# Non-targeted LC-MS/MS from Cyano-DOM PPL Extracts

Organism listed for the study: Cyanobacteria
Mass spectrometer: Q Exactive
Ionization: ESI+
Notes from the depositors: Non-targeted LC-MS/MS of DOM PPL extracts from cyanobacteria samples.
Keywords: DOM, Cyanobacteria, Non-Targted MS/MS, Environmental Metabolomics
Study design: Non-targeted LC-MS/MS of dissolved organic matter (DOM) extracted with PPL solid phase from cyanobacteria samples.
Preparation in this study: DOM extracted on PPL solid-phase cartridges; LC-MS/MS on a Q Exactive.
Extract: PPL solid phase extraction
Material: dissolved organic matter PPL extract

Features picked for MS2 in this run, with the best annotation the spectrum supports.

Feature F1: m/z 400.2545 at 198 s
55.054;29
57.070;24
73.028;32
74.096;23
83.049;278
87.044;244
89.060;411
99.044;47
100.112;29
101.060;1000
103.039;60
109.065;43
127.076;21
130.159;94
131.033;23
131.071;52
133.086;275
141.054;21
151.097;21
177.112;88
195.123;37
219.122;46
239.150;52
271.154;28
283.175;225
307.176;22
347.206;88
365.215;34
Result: Ion C17H38NO9+, likely [M+NH4]+ of C17H34O9; structure open. Estimated probability 0.95.
Peak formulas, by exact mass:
m/z 83.049 C5H7O+
m/z 87.044 C4H7O2+
m/z 89.060 C4H9O2+
m/z 99.044 C5H7O2+
m/z 101.060 C5H9O2+
m/z 103.039 C4H7O3+
m/z 109.065 C7H9O+
m/z 131.071 C6H11O3+
m/z 177.112 C8H17O4+
m/z 219.122 C10H19O5+
m/z 239.150 C10H23O6+
m/z 283.175 C12H27O7+
m/z 347.206 C17H31O7+

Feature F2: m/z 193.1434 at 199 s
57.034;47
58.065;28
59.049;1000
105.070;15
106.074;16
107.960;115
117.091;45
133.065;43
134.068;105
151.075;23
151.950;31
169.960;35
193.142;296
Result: Ion C9H21O4+, likely [M+H]+ of C9H20O4; structure open. Likely class: Organooxygen compounds. Estimated probability 0.92.
Peak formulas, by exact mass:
m/z 57.034 C3H5O+
m/z 59.049 C3H7O+
m/z 117.091 C6H13O2+
m/z 193.142 C9H21O4+ (precursor)
Ranked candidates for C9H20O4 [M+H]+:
2-[2-(2-hydroxypropoxy)propoxy]propan-1-ol, CC(O)COC(C)COC(C)CO: 35%
3-[3-(3-hydroxypropoxy)propoxy]propan-1-ol, OCCCOCCCOCCCO: 5%
1-[2-(2-hydroxypropoxy)propoxy]propan-2-ol, CC(O)COCC(C)OCC(C)O: 3%
none of these: 57%

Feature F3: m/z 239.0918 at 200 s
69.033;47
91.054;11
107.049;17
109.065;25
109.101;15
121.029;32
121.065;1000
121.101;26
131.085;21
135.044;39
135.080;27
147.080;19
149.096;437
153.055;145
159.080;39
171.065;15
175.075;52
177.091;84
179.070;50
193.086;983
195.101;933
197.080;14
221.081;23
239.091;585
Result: Composition C12H15O5+; not identified further. Estimated probability 1.00.
Peak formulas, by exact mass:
m/z 69.033 C4H5O+
m/z 121.065 C8H9O+
m/z 149.096 C10H13O+
m/z 153.055 C8H9O3+
m/z 175.075 C11H11O2+
m/z 177.091 C11H13O2+
m/z 179.070 C10H11O3+
m/z 193.086 C11H13O3+
m/z 195.101 C11H15O3+
m/z 239.091 C12H15O5+ (precursor)

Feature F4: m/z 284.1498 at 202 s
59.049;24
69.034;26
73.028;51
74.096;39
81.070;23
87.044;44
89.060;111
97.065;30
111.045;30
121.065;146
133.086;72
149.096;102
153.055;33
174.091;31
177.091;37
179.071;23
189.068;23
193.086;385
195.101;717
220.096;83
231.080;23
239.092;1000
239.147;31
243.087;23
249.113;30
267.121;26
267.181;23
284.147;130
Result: Ion formula probably C14H22NO5+. Estimated probability 0.85.
Peak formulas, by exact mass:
m/z 73.028 C3H5O2+
m/z 87.044 C4H7O2+
m/z 89.060 C4H9O2+
m/z 121.065 C8H9O+
m/z 149.096 C10H13O+
m/z 193.086 C11H13O3+
m/z 195.101 C11H15O3+
m/z 220.096 C12H14NO3+
m/z 239.092 C12H15O5+
m/z 284.147 C14H22NO5+ (precursor)

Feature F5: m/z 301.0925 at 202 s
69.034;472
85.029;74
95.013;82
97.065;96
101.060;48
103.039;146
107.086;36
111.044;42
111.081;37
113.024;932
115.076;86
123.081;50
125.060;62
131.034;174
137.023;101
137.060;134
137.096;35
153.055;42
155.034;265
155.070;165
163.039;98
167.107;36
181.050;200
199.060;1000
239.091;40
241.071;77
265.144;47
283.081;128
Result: Ion C13H17O8+, likely [M+H]+ of C13H16O8; structure open. Estimated probability 0.94.
Peak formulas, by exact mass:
m/z 69.034 C4H5O+
m/z 85.029 C4H5O2+
m/z 95.013 C5H3O2+
m/z 97.065 C6H9O+
m/z 101.060 C5H9O2+
m/z 103.039 C4H7O3+
m/z 111.044 C6H7O2+
m/z 113.024 C5H5O3+
m/z 115.076 C6H11O2+
m/z 123.081 C8H11O+
m/z 125.060 C7H9O2+
m/z 131.034 C5H7O4+
m/z 137.023 C7H5O3+
m/z 137.060 C8H9O2+
m/z 153.055 C8H9O3+
m/z 155.034 C7H7O4+
m/z 155.070 C8H11O3+
m/z 163.039 C9H7O3+
m/z 181.050 C9H9O4+
m/z 199.060 C9H11O5+
m/z 239.091 C12H15O5+
m/z 241.071 C11H13O6+
m/z 283.081 C13H15O7+
